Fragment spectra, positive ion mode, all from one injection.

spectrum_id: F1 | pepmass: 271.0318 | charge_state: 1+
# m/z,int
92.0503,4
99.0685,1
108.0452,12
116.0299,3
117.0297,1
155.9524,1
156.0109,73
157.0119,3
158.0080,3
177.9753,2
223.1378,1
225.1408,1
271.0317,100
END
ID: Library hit: sulfamethizole; C9H10N4O2S2; [M+H]+; O=S(=O)(Nc1nnc(C)s1)c1ccc(N)cc1. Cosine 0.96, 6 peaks. It comes off at 2.4 min.
Annotated peaks: 92.0503 C6H6N+; 108.0452 C6H6NO+; 156.0109 C6H6NO2S+; 158.0080 C6H8NS2+; 271.0317 C9H11N4O2S2+ (precursor)

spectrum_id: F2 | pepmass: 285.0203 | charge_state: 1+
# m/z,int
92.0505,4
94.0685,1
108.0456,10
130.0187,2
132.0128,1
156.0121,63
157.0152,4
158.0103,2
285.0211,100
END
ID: C10H9ClN4O2S, seen as [M+H]+; assigned to Sulfachloropyridazine, Nc1ccc(S(=O)(=O)Nc2ccc(Cl)nn2)cc1. (p = 0.91). It comes off at 2.7 min.
Ranked candidates for C10H9ClN4O2S [M+H]+: Sulfachloropyridazine, Nc1ccc(S(=O)(=O)Nc2ccc(Cl)nn2)cc1: 91%; Sulfaclozine, Nc1ccc(S(=O)(=O)Nc2cncc(Cl)n2)cc1: 4%; other: 5%
Annotated peaks: 92.0505 C6H6N+; 108.0456 C6H6NO+; 156.0121 C6H6NO2S+; 285.0211 C10H10ClN4O2S+ (precursor)

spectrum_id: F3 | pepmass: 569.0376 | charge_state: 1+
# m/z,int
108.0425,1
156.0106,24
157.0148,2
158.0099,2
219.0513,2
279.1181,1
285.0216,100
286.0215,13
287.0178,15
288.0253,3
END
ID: Composition C20H19Cl2N8O4S2+; not identified further. Class: Benzene and substituted derivatives. (p = 0.99). It comes off at 2.7 min.

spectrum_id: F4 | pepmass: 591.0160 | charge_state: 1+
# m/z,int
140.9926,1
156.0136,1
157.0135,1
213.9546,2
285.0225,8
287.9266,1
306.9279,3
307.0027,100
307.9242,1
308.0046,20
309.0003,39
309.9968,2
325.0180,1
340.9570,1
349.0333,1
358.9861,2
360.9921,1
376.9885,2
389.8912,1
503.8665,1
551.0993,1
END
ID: Composition C20H18Cl2N8NaO4S2+; not identified further. (p = 0.97). It comes off at 2.7 min.

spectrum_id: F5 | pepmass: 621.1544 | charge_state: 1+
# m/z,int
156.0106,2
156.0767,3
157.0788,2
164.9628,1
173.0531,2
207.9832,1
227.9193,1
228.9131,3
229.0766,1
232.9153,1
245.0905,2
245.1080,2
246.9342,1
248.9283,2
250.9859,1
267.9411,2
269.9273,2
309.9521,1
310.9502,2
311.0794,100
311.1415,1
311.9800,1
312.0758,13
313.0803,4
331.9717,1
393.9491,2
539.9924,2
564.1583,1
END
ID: Composition C24H29N8O8S2+; not identified further. (p = 0.99). It comes off at 3.4 min.

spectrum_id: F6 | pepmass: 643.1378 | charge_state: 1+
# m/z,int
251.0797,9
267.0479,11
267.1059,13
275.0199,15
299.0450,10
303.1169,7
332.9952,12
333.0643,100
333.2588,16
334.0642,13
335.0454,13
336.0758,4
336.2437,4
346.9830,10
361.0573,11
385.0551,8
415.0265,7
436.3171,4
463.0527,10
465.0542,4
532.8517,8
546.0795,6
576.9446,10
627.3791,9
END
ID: Composition C24H28N8NaO8S2+; not identified further. Another ion of the same compound would help confirm this. (p = 0.97). It comes off at 3.5 min.

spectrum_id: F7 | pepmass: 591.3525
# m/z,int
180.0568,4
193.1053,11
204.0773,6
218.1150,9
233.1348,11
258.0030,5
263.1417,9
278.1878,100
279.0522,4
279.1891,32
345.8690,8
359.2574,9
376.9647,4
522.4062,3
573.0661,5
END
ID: Not annotated. It comes off at 4.1 min.

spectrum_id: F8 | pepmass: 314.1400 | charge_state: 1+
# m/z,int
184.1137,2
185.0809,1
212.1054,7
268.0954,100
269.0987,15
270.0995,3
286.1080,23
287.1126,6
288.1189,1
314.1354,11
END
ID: Coumarin 314, CCOC(=O)c1cc2cc3c4c(c2oc1=O)CCCN4CCC3 or a close isomer (C18H19NO4, [M+H]+). (p = 0.95). It comes off at 5.1 min.
Ranked candidates for C18H19NO4 [M+H]+: Coumarin 314, CCOC(=O)c1cc2cc3c4c(c2oc1=O)CCCN4CCC3: 48%; other: 52%
Annotated peaks: 212.1054 C14H14NO+; 268.0954 C16H14NO3+ (loss of C2H6O); 286.1080 C16H16NO4+ (loss of C2H4); 314.1354 C18H20NO4+ (precursor)

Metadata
Instrument: maXis
Run type: pooled QC
Project: Staphylococcus healthy skin isolates
